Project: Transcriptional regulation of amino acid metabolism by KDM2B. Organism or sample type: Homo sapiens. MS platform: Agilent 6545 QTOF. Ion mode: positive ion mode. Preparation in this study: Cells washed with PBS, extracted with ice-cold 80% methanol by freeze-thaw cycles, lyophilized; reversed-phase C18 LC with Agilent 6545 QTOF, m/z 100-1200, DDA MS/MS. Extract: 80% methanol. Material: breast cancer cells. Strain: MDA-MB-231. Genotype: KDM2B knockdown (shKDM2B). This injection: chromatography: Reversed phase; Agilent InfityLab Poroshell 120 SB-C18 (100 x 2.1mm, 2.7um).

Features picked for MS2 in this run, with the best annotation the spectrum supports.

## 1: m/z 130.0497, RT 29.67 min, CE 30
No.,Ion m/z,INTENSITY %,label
1,53.0386,2,
2,57.0708,2,
3,61.9086,2,
4,84.0453,100,C4H6NO+
5,84.9604,10,
6,86.0067,14,
7,110.0718,2,
8,120.9292,2,
9,130.0505,26,C5H8NO3+ (precursor)
The ion is C5H8NO3+. (p = 0.99).
Candidates, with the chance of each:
glutamic acid, NC(CCC(=O)O)C(=O)O as [M+H-H2O]+ (0.30)
Pyroglutamic acid, O=C1CCC(C(=O)O)N1 as [M+H]+ (0.18)
4-hydroxy-2,3-dihydro-1H-pyrrole-2-carboxylic acid, O=C(O)C1CC(O)=CN1 as [M+H]+ (0.06)
1-formylazetidine-2-carboxylic acid, O=CN1CCC1C(=O)O as [M+H]+ (0.03)
something else (0.43)

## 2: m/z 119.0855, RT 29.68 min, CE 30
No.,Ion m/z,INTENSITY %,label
1,55.9353,13,
2,56.9431,16,
3,72.9378,17,
4,74.0607,11,
5,74.9537,17,
6,90.9480,16,
7,91.0550,100,C7H7+
8,119.0863,34,C9H11+ (precursor)
The ion is C9H11+. Possibly formed in the source. (p = 0.98)

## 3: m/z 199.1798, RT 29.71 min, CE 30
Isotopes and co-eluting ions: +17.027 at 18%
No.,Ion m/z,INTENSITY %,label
1,57.0708,5,C4H9+
2,67.0551,3,
3,69.0706,12,C5H9+
4,71.0498,4,
5,72.0451,13,C3H6NO+
6,74.0970,100,C4H12N+
7,81.0706,6,C6H9+
8,83.0859,13,C6H11+
9,85.0652,4,C5H9O+
10,89.9405,5,
11,90.9480,3,
12,95.0862,6,C7H11+
13,97.1016,6,C7H13+
14,100.0759,31,C5H10NO+
15,111.1175,6,C8H15+
16,121.1009,7,C9H13+
17,154.9483,3,
18,199.1806,65,C11H23N2O+ (precursor)
Ion C11H23N2O+, likely [M+H]+ of C11H22N2O; structure open. Class: Organic carbonic acids and derivatives. (p = 0.96).
Candidates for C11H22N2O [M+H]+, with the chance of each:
3-cyclohexyl-1,1-diethylurea, CCN(CC)C(=O)NC1CCCCC1 (0.27)
something else (0.73)

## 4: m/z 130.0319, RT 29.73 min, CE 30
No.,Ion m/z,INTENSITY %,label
1,60.9795,2,
2,84.0453,100,C4H6NO+
3,84.9604,6,
4,86.0068,10,C3H4NS+
5,111.9858,2,
The ion is C5H8NOS+. Possibly formed in the source. (p = 1.00)

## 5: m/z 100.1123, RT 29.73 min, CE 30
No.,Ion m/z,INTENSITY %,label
1,55.0550,86,C4H7+
2,56.0502,30,C3H6N+
3,57.0708,10,C4H9+
4,58.0298,16,
5,59.0501,13,
6,69.0341,16,
7,69.8863,45,
8,71.0498,13,
9,72.0451,44,
10,81.0706,11,
11,82.0296,22,
12,83.0861,100,C6H11+
Ion C6H14N+, likely [M+H]+ of C6H13N; structure open. (p = 0.94).
Candidates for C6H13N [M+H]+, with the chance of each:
Cyclohexylamine, NC1CCCCC1 (0.43)
something else (0.57)

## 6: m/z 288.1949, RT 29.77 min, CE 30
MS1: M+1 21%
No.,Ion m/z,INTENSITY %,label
1,54.0829,4,
2,63.9756,4,
3,72.9112,4,
4,91.0551,5,C7H7+
5,95.0492,6,C6H7O+
6,107.0490,17,C7H7O+
7,119.0862,100,C9H11+
8,135.0799,20,C9H11O+
9,179.1537,4,
10,198.8239,4,
Ion C18H26NO2+, likely [M+NH4]+ of C18H22O2; structure open. Class: Benzene and substituted derivatives. (p = 0.97).
Candidates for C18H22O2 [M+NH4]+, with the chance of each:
Dicumyl peroxide, CC(C)(OOC(C)(C)c1ccccc1)c1ccccc1 (0.10)
something else (0.90)

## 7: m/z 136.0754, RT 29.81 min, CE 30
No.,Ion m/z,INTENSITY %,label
1,55.9353,19,
2,72.0492,19,
3,72.9089,26,
4,90.9480,35,
5,91.0552,100,C7H7+
6,107.0490,28,C7H7O+
The ion is C8H10NO+. (p = 1.00)

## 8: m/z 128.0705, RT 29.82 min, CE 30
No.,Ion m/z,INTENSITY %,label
1,55.9353,21,
2,72.9077,18,
3,82.0657,79,C5H8N+
4,83.0861,43,
5,100.0759,45,C5H10NO+
6,110.0609,20,C6H8NO+
7,128.0698,100,C6H10NO2+ (precursor)
The ion is C6H10NO2+. (p = 1.00)

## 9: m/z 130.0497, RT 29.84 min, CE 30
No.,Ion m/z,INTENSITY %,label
1,84.0453,100,C4H6NO+
2,84.9604,8,
3,86.0067,13,
4,130.0507,23,C5H8NO3+ (precursor)
The ion is C5H8NO3+. Class: Carboxylic acids and derivatives. (p = 0.99).
Candidates, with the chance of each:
glutamic acid, NC(CCC(=O)O)C(=O)O as [M+H-H2O]+ (0.30)
Pyroglutamic acid, O=C1CCC(C(=O)O)N1 as [M+H]+ (0.18)
4-hydroxy-2,3-dihydro-1H-pyrrole-2-carboxylic acid, O=C(O)C1CC(O)=CN1 as [M+H]+ (0.06)
1-formylazetidine-2-carboxylic acid, O=CN1CCC1C(=O)O as [M+H]+ (0.03)
something else (0.43)

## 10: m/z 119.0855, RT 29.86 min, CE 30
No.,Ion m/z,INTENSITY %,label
1,51.9319,5,
2,55.9353,10,
3,56.9431,25,
4,72.0817,12,
5,72.9378,10,
6,74.9537,14,
7,81.9599,6,
8,88.0213,5,
9,90.9480,19,
10,91.0551,100,C7H7+
11,119.0866,25,C9H11+ (precursor)
The ion is C9H11+. Possibly formed in the source. (p = 0.97)

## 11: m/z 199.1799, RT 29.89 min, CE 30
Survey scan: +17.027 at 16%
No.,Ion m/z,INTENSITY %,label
1,69.0712,9,
2,71.0498,4,
3,72.0451,12,C3H6NO+
4,74.0970,100,C4H12N+
5,81.0706,7,C6H9+
6,83.0861,5,C6H11+
7,89.0412,4,
8,93.0706,5,C7H9+
9,95.0862,6,C7H11+
10,100.0758,35,C5H10NO+
11,107.0858,3,
12,111.1175,8,C8H15+
13,137.0628,3,
14,141.8702,3,
15,163.1483,6,
16,181.1234,3,
17,199.1807,67,C11H23N2O+ (precursor)
Ion C11H23N2O+, likely [M+H]+ of C11H22N2O; structure open. Class: Organic carbonic acids and derivatives. (p = 0.96).
Candidates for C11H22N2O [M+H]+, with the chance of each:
3-cyclohexyl-1,1-diethylurea, CCN(CC)C(=O)NC1CCCCC1 (0.26)
something else (0.74)

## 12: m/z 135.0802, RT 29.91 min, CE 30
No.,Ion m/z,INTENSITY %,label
1,51.0368,17,
2,55.9353,32,
3,84.9604,49,
4,90.9488,25,
5,91.0551,56,C7H7+
6,95.0492,33,C6H7O+
7,107.0499,100,C7H7O+
8,135.0802,69,C9H11O+ (precursor)
The ion is C9H11O+. (p = 1.00)

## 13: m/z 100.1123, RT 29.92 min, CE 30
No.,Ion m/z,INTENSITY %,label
1,55.0553,91,C4H7+
2,58.0298,12,
3,72.0451,45,
4,82.0296,25,
5,83.0862,100,C6H11+
6,91.8747,9,
The ion is C6H14N+. (p = 0.97)

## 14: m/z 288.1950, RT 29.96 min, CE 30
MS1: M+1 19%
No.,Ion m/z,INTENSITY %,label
1,57.0708,5,C4H9+
2,72.9112,6,
3,95.0501,5,C6H7O+
4,107.0501,19,C7H7O+
5,119.0863,100,C9H11+
6,135.0801,32,C9H11O+
7,187.9848,5,
Ion C18H26NO2+, likely [M+NH4]+ of C18H22O2; structure open. (p = 0.97).
Candidates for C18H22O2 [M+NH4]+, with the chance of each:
Dicumyl peroxide, CC(C)(OOC(C)(C)c1ccccc1)c1ccccc1 (0.10)
something else (0.90)
